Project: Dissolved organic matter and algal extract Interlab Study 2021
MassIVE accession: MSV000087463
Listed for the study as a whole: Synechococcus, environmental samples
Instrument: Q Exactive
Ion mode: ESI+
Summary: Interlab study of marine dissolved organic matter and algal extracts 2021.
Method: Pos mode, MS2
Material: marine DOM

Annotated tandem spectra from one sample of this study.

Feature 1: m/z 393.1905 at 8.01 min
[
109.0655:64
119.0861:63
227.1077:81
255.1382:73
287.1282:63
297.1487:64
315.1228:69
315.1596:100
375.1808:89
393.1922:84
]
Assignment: Likely formula C21H28O7 ([M+H]+, ion C21H29O7+). Confidence 0.85.
Peak assignments: m/z 393.1922 precursor | m/z 375.1808 C21H27O6+ loss of H2O | m/z 315.1596 C19H23O4+ loss of C2H6O3 | m/z 297.1487 C19H21O3+ loss of C2H8O4 | m/z 287.1282 C17H19O4+ | m/z 255.1382 C17H19O2+ | m/z 227.1077 C15H15O2+ | m/z 119.0861 C9H11+ | m/z 109.0655 C7H9O+

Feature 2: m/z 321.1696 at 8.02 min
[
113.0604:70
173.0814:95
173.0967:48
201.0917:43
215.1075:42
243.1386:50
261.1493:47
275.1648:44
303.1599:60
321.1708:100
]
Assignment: Composition C18H25O5+; not identified further. Confidence 0.99.
Peak assignments: m/z 321.1708 precursor | m/z 303.1599 C18H23O4+ loss of H2O | m/z 275.1648 C17H23O3+ loss of CH2O2 | m/z 261.1493 C16H21O3+ loss of C2H4O2 | m/z 243.1386 C16H19O2+ loss of C2H6O3 | m/z 215.1075 C14H15O2+ | m/z 201.0917 C13H13O2+ | m/z 173.0967 C12H13O+ | m/z 173.0814 C8H13O4+ | m/z 113.0604 C6H9O2+

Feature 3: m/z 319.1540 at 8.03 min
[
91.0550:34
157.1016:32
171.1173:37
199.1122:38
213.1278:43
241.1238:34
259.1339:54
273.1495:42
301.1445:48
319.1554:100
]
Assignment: Composition C18H23O5+; not identified further. Confidence 1.00.
Peak assignments: m/z 319.1554 precursor | m/z 301.1445 C18H21O4+ loss of H2O | m/z 273.1495 C17H21O3+ loss of CH2O2 | m/z 259.1339 C16H19O3+ loss of C2H4O2 | m/z 241.1238 C16H17O2+ loss of C2H6O3 | m/z 213.1278 C15H17O+ | m/z 199.1122 C14H15O+ | m/z 171.1173 C13H15+ | m/z 157.1016 C12H13+ | m/z 91.0550 C7H7+

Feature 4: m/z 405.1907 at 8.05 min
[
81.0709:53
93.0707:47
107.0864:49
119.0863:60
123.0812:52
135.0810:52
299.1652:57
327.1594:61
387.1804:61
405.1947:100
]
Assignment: Likely formula C22H28O7 ([M+H]+, ion C22H29O7+). Confidence 0.83.
Peak assignments: m/z 405.1947 precursor | m/z 387.1804 C22H27O6+ loss of H2O | m/z 327.1594 C20H23O4+ loss of C2H6O3 | m/z 299.1652 C19H23O3+ | m/z 119.0863 C9H11+ | m/z 107.0864 C8H11+ | m/z 93.0707 C7H9+ | m/z 81.0709 C6H9+

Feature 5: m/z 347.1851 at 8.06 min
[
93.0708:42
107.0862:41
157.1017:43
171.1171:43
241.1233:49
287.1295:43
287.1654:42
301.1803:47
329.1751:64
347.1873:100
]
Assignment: Composition C20H27O5+; not identified further. Confidence 1.00.
Peak assignments: m/z 347.1873 precursor | m/z 329.1751 C20H25O4+ loss of H2O | m/z 301.1803 C19H25O3+ loss of CH2O2 | m/z 287.1654 C18H23O3+ loss of C2H4O2 | m/z 287.1295 C17H19O4+ loss of C3H8O | m/z 241.1233 C16H17O2+ | m/z 171.1171 C13H15+ | m/z 157.1017 C12H13+ | m/z 107.0862 C8H11+ | m/z 93.0708 C7H9+

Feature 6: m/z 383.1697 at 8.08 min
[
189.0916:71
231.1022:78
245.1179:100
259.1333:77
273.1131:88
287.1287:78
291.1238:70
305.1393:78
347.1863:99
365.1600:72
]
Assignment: Likely formula C19H26O8 ([M+H]+, ion C19H27O8+). Confidence 0.95.
Peak assignments: m/z 365.1600 C19H25O7+ loss of H2O | m/z 305.1393 C17H21O5+ loss of C2H6O3 | m/z 291.1238 C16H19O5+ loss of C3H8O3 | m/z 287.1287 C17H19O4+ loss of C2H8O4 | m/z 273.1131 C16H17O4+ | m/z 259.1333 C16H19O3+ | m/z 245.1179 C15H17O3+ | m/z 231.1022 C14H15O3+ | m/z 189.0916 C12H13O2+

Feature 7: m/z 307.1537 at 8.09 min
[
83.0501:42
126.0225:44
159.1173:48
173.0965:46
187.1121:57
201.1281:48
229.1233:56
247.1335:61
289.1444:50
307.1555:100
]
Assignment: Composition C17H23O5+; not identified further. Confidence 1.00.
Peak assignments: m/z 307.1555 precursor | m/z 289.1444 C17H21O4+ loss of H2O | m/z 247.1335 C15H19O3+ loss of C2H4O2 | m/z 229.1233 C15H17O2+ loss of C2H6O3 | m/z 201.1281 C14H17O+ | m/z 187.1121 C13H15O+ | m/z 173.0965 C12H13O+ | m/z 159.1173 C12H15+ | m/z 83.0501 C5H7O+

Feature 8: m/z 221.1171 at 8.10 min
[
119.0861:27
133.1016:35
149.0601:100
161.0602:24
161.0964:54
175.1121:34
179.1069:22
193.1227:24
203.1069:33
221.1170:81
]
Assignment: Composition C13H17O3+; not identified further. Confidence 1.00.
Peak assignments: m/z 221.1170 precursor | m/z 203.1069 C13H15O2+ loss of H2O | m/z 193.1227 C12H17O2+ loss of CO | m/z 179.1069 C11H15O2+ loss of C2H2O | m/z 175.1121 C12H15O+ loss of CH2O2 | m/z 161.0964 C11H13O+ loss of C2H4O2 | m/z 161.0602 C10H9O2+ loss of C3H8O | m/z 149.0601 C9H9O2+ loss of C4H8O | m/z 119.0861 C9H11+

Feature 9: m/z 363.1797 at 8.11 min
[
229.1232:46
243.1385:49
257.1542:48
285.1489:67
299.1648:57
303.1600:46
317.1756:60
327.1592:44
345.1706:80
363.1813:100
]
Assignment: Composition C20H27O6+; not identified further. Confidence 1.00.
Peak assignments: m/z 363.1813 precursor | m/z 345.1706 C20H25O5+ loss of H2O | m/z 327.1592 C20H23O4+ loss of 2 H2O | m/z 317.1756 C19H25O4+ loss of CH2O2 | m/z 303.1600 C18H23O4+ loss of C2H4O2 | m/z 299.1648 C19H23O3+ loss of CH2O2 + H2O | m/z 285.1489 C18H21O3+ loss of C2H6O3 | m/z 257.1542 C17H21O2+ | m/z 243.1385 C16H19O2+ | m/z 229.1232 C15H17O2+

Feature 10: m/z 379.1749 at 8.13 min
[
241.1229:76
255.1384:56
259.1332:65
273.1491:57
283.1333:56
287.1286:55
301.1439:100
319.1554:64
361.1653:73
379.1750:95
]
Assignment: Likely formula C20H26O7 ([M+H]+, ion C20H27O7+). Confidence 0.94.
Peak assignments: m/z 379.1750 precursor | m/z 361.1653 C20H25O6+ loss of H2O | m/z 319.1554 C18H23O5+ loss of C2H4O2 | m/z 301.1439 C18H21O4+ loss of C2H6O3 | m/z 287.1286 C17H19O4+ loss of C3H8O3 | m/z 283.1333 C18H19O3+ loss of C2H8O4 | m/z 273.1491 C17H21O3+ | m/z 259.1332 C16H19O3+ | m/z 255.1384 C17H19O2+ | m/z 241.1229 C16H17O2+

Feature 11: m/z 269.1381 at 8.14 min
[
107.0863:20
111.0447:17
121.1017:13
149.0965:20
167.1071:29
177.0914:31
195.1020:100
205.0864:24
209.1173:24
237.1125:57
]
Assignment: Likely formula C14H20O5 ([M+H]+, ion C14H21O5+). Confidence 0.95.
Peak assignments: m/z 237.1125 C13H17O4+ loss of CH4O | m/z 209.1173 C12H17O3+ loss of C2H4O2 | m/z 205.0864 C12H13O3+ loss of C2H8O2 | m/z 195.1020 C11H15O3+ loss of C3H6O2 | m/z 177.0914 C11H13O2+ loss of C3H8O3 | m/z 167.1071 C10H15O2+ | m/z 149.0965 C10H13O+ | m/z 111.0447 C6H7O2+ | m/z 107.0863 C8H11+

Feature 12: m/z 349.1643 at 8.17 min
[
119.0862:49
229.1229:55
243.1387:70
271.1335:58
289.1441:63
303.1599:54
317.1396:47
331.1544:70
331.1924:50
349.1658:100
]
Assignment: Likely formula C19H24O6 ([M+H]+, ion C19H25O6+). Confidence 0.71.
Peak assignments: m/z 349.1658 precursor | m/z 331.1544 C19H23O5+ loss of H2O | m/z 317.1396 C18H21O5+ loss of CH4O | m/z 303.1599 C18H23O4+ loss of CH2O2 | m/z 289.1441 C17H21O4+ loss of C2H4O2 | m/z 271.1335 C17H19O3+ loss of C2H6O3 | m/z 243.1387 C16H19O2+ | m/z 229.1229 C15H17O2+ | m/z 119.0862 C9H11+

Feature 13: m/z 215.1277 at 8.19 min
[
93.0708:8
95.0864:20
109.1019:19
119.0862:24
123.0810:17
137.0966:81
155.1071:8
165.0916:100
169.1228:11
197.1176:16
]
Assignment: Likely formula C11H18O4 ([M+H]+, ion C11H19O4+). Confidence 0.94.
Peak assignments: m/z 197.1176 C11H17O3+ loss of H2O | m/z 169.1228 C10H17O2+ loss of CH2O2 | m/z 165.0916 C10H13O2+ loss of CH6O2 | m/z 155.1071 C9H15O2+ loss of C2H4O2 | m/z 137.0966 C9H13O+ loss of C2H6O3 | m/z 119.0862 C9H11+ loss of C2H8O4 | m/z 109.1019 C8H13+ | m/z 95.0864 C7H11+ | m/z 93.0708 C7H9+
Structure candidates for C11H18O4 [M+H]+, most likely first: 3-cyclohexyl-4-methoxy-4-oxobutanoic acid, COC(=O)C(CC(=O)O)C1CCCCC1 8% | 2-(cyclohexylmethyl)-3-methoxy-3-oxopropanoic acid, COC(=O)C(CC1CCCCC1)C(=O)O 4% | something else 88%

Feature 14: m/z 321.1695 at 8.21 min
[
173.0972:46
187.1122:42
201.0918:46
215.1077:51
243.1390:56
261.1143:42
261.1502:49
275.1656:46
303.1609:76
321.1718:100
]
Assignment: Likely formula C18H24O5 ([M+H]+, ion C18H25O5+). Confidence 0.86.
Peak assignments: m/z 321.1718 precursor | m/z 303.1609 C18H23O4+ loss of H2O | m/z 275.1656 C17H23O3+ loss of CH2O2 | m/z 261.1502 C16H21O3+ loss of C2H4O2 | m/z 261.1143 C15H17O4+ loss of C3H8O | m/z 243.1390 C16H19O2+ loss of C2H6O3 | m/z 215.1077 C14H15O2+ | m/z 201.0918 C13H13O2+ | m/z 187.1122 C13H15O+ | m/z 173.0972 C12H13O+

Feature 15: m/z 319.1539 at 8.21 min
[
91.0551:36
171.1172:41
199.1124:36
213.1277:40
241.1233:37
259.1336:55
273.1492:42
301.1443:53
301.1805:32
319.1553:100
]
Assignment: Composition C18H23O5+; not identified further. Confidence 1.00.
Peak assignments: m/z 319.1553 precursor | m/z 301.1443 C18H21O4+ loss of H2O | m/z 273.1492 C17H21O3+ loss of CH2O2 | m/z 259.1336 C16H19O3+ loss of C2H4O2 | m/z 241.1233 C16H17O2+ loss of C2H6O3 | m/z 213.1277 C15H17O+ | m/z 199.1124 C14H15O+ | m/z 171.1172 C13H15+ | m/z 91.0551 C7H7+

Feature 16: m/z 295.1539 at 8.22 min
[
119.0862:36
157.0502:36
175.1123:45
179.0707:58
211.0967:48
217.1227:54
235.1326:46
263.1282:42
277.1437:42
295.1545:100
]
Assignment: Likely formula C16H22O5 ([M+H]+, ion C16H23O5+). Confidence 0.71.
Peak assignments: m/z 295.1545 precursor | m/z 277.1437 C16H21O4+ loss of H2O | m/z 263.1282 C15H19O4+ loss of CH4O | m/z 217.1227 C14H17O2+ loss of C2H6O3 | m/z 211.0967 C11H15O4+ loss of C5H8O | m/z 179.0707 C10H11O3+ | m/z 175.1123 C12H15O+ | m/z 157.0502 C7H9O4+ | m/z 119.0862 C9H11+

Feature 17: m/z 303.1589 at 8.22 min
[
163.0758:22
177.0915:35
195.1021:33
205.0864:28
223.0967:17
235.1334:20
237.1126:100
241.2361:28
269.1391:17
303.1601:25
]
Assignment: Composition C18H23O4+; not identified further. Confidence 0.99.
Peak assignments: m/z 303.1601 precursor | m/z 237.1126 C13H17O4+ loss of C5H6 | m/z 235.1334 C14H19O3+ loss of C4H4O | m/z 223.0967 C12H15O4+ loss of C6H8 | m/z 205.0864 C12H13O3+ loss of C6H10O | m/z 195.1021 C11H15O3+ | m/z 177.0915 C11H13O2+ | m/z 163.0758 C10H11O2+

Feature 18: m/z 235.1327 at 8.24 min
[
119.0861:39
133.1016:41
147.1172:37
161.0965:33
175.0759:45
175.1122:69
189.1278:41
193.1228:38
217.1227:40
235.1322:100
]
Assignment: Unassigned.

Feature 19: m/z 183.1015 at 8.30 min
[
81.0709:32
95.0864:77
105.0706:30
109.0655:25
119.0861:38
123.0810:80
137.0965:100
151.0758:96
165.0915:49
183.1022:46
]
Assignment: Composition C10H15O3+; not identified further. Confidence 1.00.
Peak assignments: m/z 183.1022 precursor | m/z 165.0915 C10H13O2+ loss of H2O | m/z 151.0758 C9H11O2+ loss of CH4O | m/z 137.0965 C9H13O+ loss of CH2O2 | m/z 119.0861 C9H11+ loss of CH2O2 + H2O | m/z 109.0655 C7H9O+ loss of C3H6O2 | m/z 105.0706 C8H9+ loss of C2H6O3 | m/z 95.0864 C7H11+ loss of C3H4O3 | m/z 81.0709 C6H9+

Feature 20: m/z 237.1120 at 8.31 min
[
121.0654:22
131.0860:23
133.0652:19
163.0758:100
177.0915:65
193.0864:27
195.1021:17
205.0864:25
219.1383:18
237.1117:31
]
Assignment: Composition C13H17O4+; not identified further. Confidence 1.00.
Peak assignments: m/z 237.1117 precursor | m/z 205.0864 C12H13O3+ loss of CH4O | m/z 195.1021 C11H15O3+ loss of C2H2O | m/z 193.0864 C11H13O3+ loss of C2H4O | m/z 177.0915 C11H13O2+ loss of C2H4O2 | m/z 163.0758 C10H11O2+ loss of C3H6O2 | m/z 133.0652 C9H9O+ | m/z 131.0860 C10H11+ | m/z 121.0654 C8H9O+
